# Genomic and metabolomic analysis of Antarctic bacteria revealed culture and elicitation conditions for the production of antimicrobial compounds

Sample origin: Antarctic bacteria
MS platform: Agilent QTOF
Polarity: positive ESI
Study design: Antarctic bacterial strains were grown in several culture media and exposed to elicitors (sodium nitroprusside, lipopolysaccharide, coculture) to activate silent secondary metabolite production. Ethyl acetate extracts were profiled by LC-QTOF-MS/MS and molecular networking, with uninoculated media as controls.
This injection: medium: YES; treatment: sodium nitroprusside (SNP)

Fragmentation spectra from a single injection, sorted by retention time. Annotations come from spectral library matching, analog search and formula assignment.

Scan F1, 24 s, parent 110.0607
51.0234 (244, C4H3+ (C2H5NO lost)), 53.0386 (318, C4H5+ (C2H3NO lost)), 53.9970 (170, C2NO+ (C4H8 lost)), 55.0290 (383), 56.0486 (223, C3H6N+ (C3H2O lost)), 66.0362 (295), 67.0419 (999), 76.0194 (161), 80.0486 (845, C5H6N+ (CH2O lost)), 82.0636 (323, C5H8N+ (CO lost))
Assignment: C6H8NO+; most likely C6H7NO as [M+H]+. No structure assigned.
Structure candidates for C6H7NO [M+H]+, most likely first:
  Cn1cccc1C=O, p=0.21
  5-Methyl-1H-pyrrole-2-carbaldehyde, Cc1ccc(C=O)[nH]1, p=0.11
  4-methyl-1H-pyrrole-2-carbaldehyde, Cc1c[nH]c(C=O)c1, p=0.10
  4-methyl-1H-pyrrole-3-carbaldehyde, Cc1c[nH]cc1C=O, p=0.07
  not listed, p=0.51

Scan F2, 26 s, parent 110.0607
53.0010 (173, C3HO+ (C3H7N lost)), 53.0396 (349, C4H5+ (C2H3NO lost)), 55.0280 (537), 55.0541 (168, C4H7+ (C2HNO lost)), 55.9329 (183), 67.0419 (843), 68.0236 (182), 80.0490 (999, C5H6N+ (CH2O lost)), 82.0627 (328), 95.0376 (141)
Assignment: C6H8NO+; most likely C6H7NO as [M+H]+. No structure assigned.
Structure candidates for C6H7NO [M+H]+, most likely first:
  6-Methyl-3-hydroxypyridine, Cc1ccc(O)cn1, p=0.17
  3-Hydroxy-2-methylpyridine, Cc1ncccc1O, p=0.03
  not listed, p=0.80

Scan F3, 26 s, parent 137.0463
55.0288 (999, C2H3N2+ (C3H2N2O lost)), 65.0134 (177, C3HN2+ (C2H4N2O lost)), 65.0378 (59), 67.0294 (144, C3H3N2+ (C2H2N2O lost)), 82.0401 (94, C3H4N3+ (C2HNO lost)), 92.0224 (113, C4H2N3+ (CH3NO lost)), 94.0392 (95, C4H4N3+ (HNCO lost)), 94.0651 (105), 110.0320 (66), 119.0378 (102)
Assignment: [M+H]+ of C5H4N4O. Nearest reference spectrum Hypoxanthine, O=c1[nH]cnc2[nH]cnc12; the fit is partial, so an isomer is as likely.

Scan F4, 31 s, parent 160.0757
51.0232 (385, C4H3+), 77.0390 (324, C6H5+ (C4H5NO lost)), 90.0446 (256), 115.0546 (475, C9H7+ (CH3NO lost)), 116.0506 (424, C8H6N+ (C2H4O lost)), 117.0575 (552), 118.0632 (329, C8H8N+ (C2H2O lost)), 119.0320 (267), 130.0648 (999, C9H8N+ (CH2O lost)), 133.0734 (307)
Assignment: C10H10NO+; most likely C10H9NO as [M+H]+. No structure assigned.
Structure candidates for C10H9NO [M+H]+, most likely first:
  Hydroxymethylquinoline, Cc1cc(O)c2ccccc2n1, p=0.07
  1-methyl-2-quinolinone, Cn1c(=O)ccc2ccccc21, p=0.06
  quinolin-4-ylmethanol, OCc1ccnc2ccccc12, p=0.05
  not listed, p=0.82

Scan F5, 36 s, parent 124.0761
53.0388 (182, C4H5+ (C3H5NO lost)), 54.0465 (126), 55.0163 (145, C3H3O+ (C4H7N lost)), 56.0496 (144, C3H6N+ (C4H4O lost)), 65.0383 (274, C5H5+ (C2H5NO lost)), 77.0385 (292, C6H5+ (CH5NO lost)), 78.0379 (130), 80.0503 (999, C5H6N+ (C2H4O lost)), 81.0564 (365), 94.0652 (342, C6H8N+ (CH2O lost))
Assignment: C7H10NO+; most likely C7H9NO as [M+H]+. No structure assigned.
Structure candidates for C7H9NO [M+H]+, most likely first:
  3,5-dimethyl-3H-pyridin-4-one, CC1=CN=CC(C)C1=O, p=0.17
  2,3-dimethyl-3H-pyridin-4-one, CC1=NC=CC(=O)C1C, p=0.13
  2,4-dimethyl-2H-pyridin-3-one, CC1=CC=NC(C)C1=O, p=0.12
  not listed, p=0.58

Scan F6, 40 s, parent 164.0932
65.0103 (304), 66.0229 (298), 80.0467 (278), 82.0371 (296), 93.0339 (660), 94.0397 (474, C4H4N3+ (C3H6N2 lost)), 119.0360 (401, C5H3N4+ (C2H7N lost)), 120.0419 (999), 121.0491 (300, C5H5N4+ (C2H5N lost)), 122.0582 (266)
Assignment: C7H10N5+; most likely C7H9N5 as [M+H]+. No structure assigned.
Structure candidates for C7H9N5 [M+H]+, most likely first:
  6-dimethylaminopurine, CN(C)c1ncnc2nc[nH]c12, p=0.49
  not listed, p=0.51

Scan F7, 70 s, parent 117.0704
51.0222 (258, C4H3+ (C5H6 lost)), 52.0313 (165), 58.0640 (425), 63.0228 (201, C5H3+ (C4H6 lost)), 65.0384 (999, C5H5+ (C4H4 lost)), 66.0349 (255), 75.0213 (98), 77.0384 (236, C6H5+ (C3H4 lost)), 91.0543 (673, C7H7+ (C2H2 lost)), 115.0543 (464)
Assignment: Composition C9H9+; not identified further.

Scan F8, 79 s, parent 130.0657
51.0240 (600, C4H3+ (C5H5N lost)), 58.0661 (67), 75.0245 (121), 77.0397 (999, C6H5+ (C3H3N lost)), 78.0452 (28), 102.0321 (24), 102.0486 (51), 103.0542 (59, C8H7+ (HCN lost)), 117.0537 (27), 130.0673 (23)
Assignment: Composition C9H8N+; not identified further. May be an in-source fragment.

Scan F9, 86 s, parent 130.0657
50.0171 (61), 51.0237 (960, C4H3+ (C5H5N lost)), 52.0269 (67), 77.0395 (999, C6H5+ (C3H3N lost)), 78.0426 (76), 90.0457 (102), 102.0457 (39), 103.0573 (89), 128.0499 (59), 130.0651 (50, precursor)
Assignment: Composition C9H8N+; not identified further.

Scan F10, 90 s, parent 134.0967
51.0230 (161, C4H3+ (C5H9N lost)), 56.0514 (63), 65.0387 (606, C5H5+ (C4H7N lost)), 66.0453 (59), 77.0397 (149, C6H5+ (C3H7N lost)), 89.0400 (55), 91.0554 (999, C7H7+ (C2H5N lost)), 92.0580 (257), 115.0539 (350), 118.0668 (111)
Assignment: Composition C9H12N+; not identified further.

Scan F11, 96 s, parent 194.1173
53.0398 (167, C4H5+), 65.0409 (101), 66.0375 (112), 79.0620 (103), 91.0547 (999, C7H7+), 92.0571 (134), 115.0545 (127, C9H7+ (C2H9NO2 lost)), 141.0410 (83), 154.0663 (89), 167.0738 (83)
Assignment: Composition C11H16NO2+; not identified further.

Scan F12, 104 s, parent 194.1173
52.0313 (145), 66.0422 (109), 67.0530 (192, C5H7+), 77.0396 (135, C6H5+), 91.0545 (999, C7H7+), 105.0690 (175, C8H9+ (C3H7NO2 lost)), 107.0471 (312), 115.0551 (344, C9H7+ (C2H9NO2 lost)), 137.0701 (142), 140.0496 (330)
Assignment: Composition C11H16NO2+; not identified further.

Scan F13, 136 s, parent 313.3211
57.0679 (89), 79.0532 (51, C6H7+), 113.1274 (58), 130.1538 (71), 142.1581 (999, C9H20N+), 143.1596 (124), 172.1682 (502, C10H22NO+), 184.1700 (63, C11H22NO+), 308.7440 (56), 313.3182 (414, precursor)
Assignment: C19H41N2O+; most likely C19H40N2O as [M+H]+. No structure assigned. Class: Carboxylic acids and derivatives.
Structure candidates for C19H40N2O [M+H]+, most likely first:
  CCCCCCCCNCCC(=O)NCCCCCCCC (in silico), p=0.10
  not listed, p=0.90

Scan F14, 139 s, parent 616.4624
57.0696 (320, C4H9+), 71.0862 (440, C5H11+), 73.0640 (98, C4H9O+), 85.1010 (412, C6H13+), 87.0452 (84, C4H7O2+), 89.0604 (999, C4H9O2+), 99.1158 (81, C7H15+), 118.0933 (70), 133.0851 (145, C6H13O3+), 177.1093 (53)
Assignment: C30H66NO11+; most likely C30H62O11 as [M+NH4]+. No structure assigned.
Structure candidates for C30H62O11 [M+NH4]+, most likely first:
  CCCCCCCCCCOCCOCCOCCOCCOCCOCCOCCOCCOCCOCCO, p=0.46
  not listed, p=0.54

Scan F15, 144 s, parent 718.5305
57.0695 (456, C4H9+), 71.0858 (219, C5H11+), 72.0878 (73), 85.1010 (155, C6H13+), 89.0596 (999, C4H9O2+), 90.0607 (61), 99.1147 (93), 133.0855 (382, C6H13O3+), 177.1104 (68, C8H17O4+), 286.0881 (63)
Assignment: C35H76NO13+; most likely C35H72O13 as [M+NH4]+. No structure assigned.
Structure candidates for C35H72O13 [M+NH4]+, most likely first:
  CCCCCCCCCCCOCCOCCOCCOCCOCCOCCOCCOCCOCCOCCOCCOCCO, p=0.48
  not listed, p=0.52

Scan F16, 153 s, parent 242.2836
55.0534 (131, C4H7+), 57.0693 (999, C4H9+), 112.0735 (61), 131.0855 (93), 142.0764 (129), 184.0690 (162), 201.0644 (53)
Assignment: Composition C16H36N+; not identified further.

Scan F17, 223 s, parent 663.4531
57.0699 (178), 327.0758 (53, C18H16O4P+), 383.1396 (138, C22H24O4P+), 439.2034 (389, C26H32O4P+), 440.2083 (117), 495.2664 (999, C30H40O4P+), 496.2704 (332), 497.2709 (65), 551.3267 (137, C34H48O4P+), 552.3297 (64)
Assignment: Level 3: C42H63O4P | [M+H]+ | Tris(2,4-di-tert-butylphenyl)phosphate or isomer | CC(C)(C)c1ccc(OP(=O)(Oc2ccc(C(C)(C)C)cc2C(C)(C)C)Oc2ccc(C(C)(C)C)cc2C(C)(C)C)c(C(C)(C)C)c1

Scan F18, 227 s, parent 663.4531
230.1849 (20), 327.0668 (12), 439.2040 (36, C26H32O4P+), 495.2652 (41, C30H40O4P+), 551.3268 (51, C34H48O4P+), 552.3145 (12), 607.3895 (161, C38H56O4P+ (C4H8 lost)), 608.3972 (58), 609.3817 (26), 663.4551 (999, precursor)
Assignment: Tentative: Tris(2,4-di-tert-butylphenyl)phosphate (C42H63O4P, [M+H]+), CC(C)(C)c1ccc(OP(=O)(Oc2ccc(C(C)(C)C)cc2C(C)(C)C)Oc2ccc(C(C)(C)C)cc2C(C)(C)C)c(C(C)(C)C)c1, or a close isomer.

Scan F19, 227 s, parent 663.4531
439.2012 (103, C26H32O4P+), 495.2687 (236, C30H40O4P+), 496.2673 (95), 551.3318 (518, C34H48O4P+), 552.3256 (82), 607.3942 (999, C38H56O4P+ (C4H8 lost)), 608.3947 (513), 609.3956 (111), 609.4247 (62), 663.4550 (859, precursor)
Assignment: C42H63O4P, seen as [M+H]+. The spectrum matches Tris(2,4-di-tert-butylphenyl)phosphate, CC(C)(C)c1ccc(OP(=O)(Oc2ccc(C(C)(C)C)cc2C(C)(C)C)Oc2ccc(C(C)(C)C)cc2C(C)(C)C)c(C(C)(C)C)c1 (MSI level 2).

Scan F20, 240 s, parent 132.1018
51.0233 (35), 58.0649 (999, C3H8N+ (C3H6O2 lost)), 59.0723 (242), 60.0801 (176, C3H10N+ (C3H4O2 lost)), 65.0367 (53, C5H5+ (CH9NO2 lost)), 73.0287 (49, C3H5O2+ (C3H9N lost)), 89.0363 (42)
Assignment: Composition C6H14NO2+; not identified further.
Structure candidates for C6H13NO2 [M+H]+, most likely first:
  Beta-alanine betaine, C[N+](C)(C)CCC(=O)[O-], p=0.52
  not listed, p=0.48

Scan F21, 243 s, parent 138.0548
55.9328 (319), 56.9430 (102), 65.0367 (111), 72.9352 (223), 78.0331 (209, C5H4N+ (C2H4O2 lost)), 81.9370 (539), 92.0480 (498, C6H6N+ (CH2O2 lost)), 94.0635 (914, C6H8N+ (CO2 lost)), 96.0760 (149), 138.0550 (999, precursor)
Assignment: Composition C7H8NO2+; not identified further. Class: Pyridines and derivatives.

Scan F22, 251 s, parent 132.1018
53.9369 (62), 56.9456 (44), 58.0653 (999, C3H8N+ (C3H6O2 lost)), 59.0727 (706), 60.0824 (245), 64.9282 (34), 73.0286 (278, C3H5O2+ (C3H9N lost)), 105.0309 (58), 107.0463 (41), 132.1020 (946, precursor)
Assignment: Composition C6H14NO2+; not identified further.
Structure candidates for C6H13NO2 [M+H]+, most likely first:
  Beta-alanine betaine, C[N+](C)(C)CCC(=O)[O-], p=0.52
  not listed, p=0.48

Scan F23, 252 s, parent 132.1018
51.0214 (45, C4H3+ (C2H11NO2 lost)), 56.0472 (35), 58.0651 (999, C3H8N+ (C3H6O2 lost)), 59.0730 (137), 60.0786 (101), 62.9300 (36), 63.9283 (77), 73.0272 (53, C3H5O2+ (C3H9N lost)), 77.0394 (46), 90.9030 (33)
Assignment: Composition C6H14NO2+; not identified further. Class: Organonitrogen compounds.
Structure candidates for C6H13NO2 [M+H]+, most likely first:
  Beta-alanine betaine, C[N+](C)(C)CCC(=O)[O-], p=0.51
  not listed, p=0.49

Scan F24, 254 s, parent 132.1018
58.0651 (999, C3H8N+ (C3H6O2 lost)), 59.0723 (617), 60.0801 (446, C3H10N+ (C3H4O2 lost)), 61.0816 (43), 73.0285 (140, C3H5O2+ (C3H9N lost)), 77.0333 (37), 79.9433 (58), 107.0571 (49), 116.0647 (45), 132.1018 (974, precursor)
Assignment: Composition C6H14NO2+; not identified further. Class: Organonitrogen compounds.
Structure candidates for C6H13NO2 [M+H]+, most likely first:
  Beta-alanine betaine, C[N+](C)(C)CCC(=O)[O-], p=0.52
  not listed, p=0.48

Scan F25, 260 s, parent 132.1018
56.9439 (44), 58.0660 (745, C3H8N+ (C3H6O2 lost)), 59.0728 (710), 60.0816 (367, C3H10N+ (C3H4O2 lost)), 70.9405 (83), 73.0281 (344, C3H5O2+ (C3H9N lost)), 79.9436 (115), 107.0506 (133), 117.0763 (37), 132.1025 (999, precursor)
Assignment: Composition C6H14NO2+; not identified further.
Structure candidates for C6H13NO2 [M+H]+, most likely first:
  Beta-alanine betaine, C[N+](C)(C)CCC(=O)[O-], p=0.52
  not listed, p=0.48

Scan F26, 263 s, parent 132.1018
51.0233 (79, C4H3+ (C2H11NO2 lost)), 58.0648 (707, C3H8N+ (C3H6O2 lost)), 59.0726 (586), 60.0816 (299, C3H10N+ (C3H4O2 lost)), 70.9437 (55), 73.0271 (208, C3H5O2+ (C3H9N lost)), 74.0607 (103, C3H8NO+ (C3H6O lost)), 79.0218 (95), 90.9036 (60), 132.1000 (999, precursor)
Assignment: Composition C6H14NO2+; not identified further. Class: Organonitrogen compounds.
Structure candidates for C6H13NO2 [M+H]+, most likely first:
  Beta-alanine betaine, C[N+](C)(C)CCC(=O)[O-], p=0.51
  not listed, p=0.49
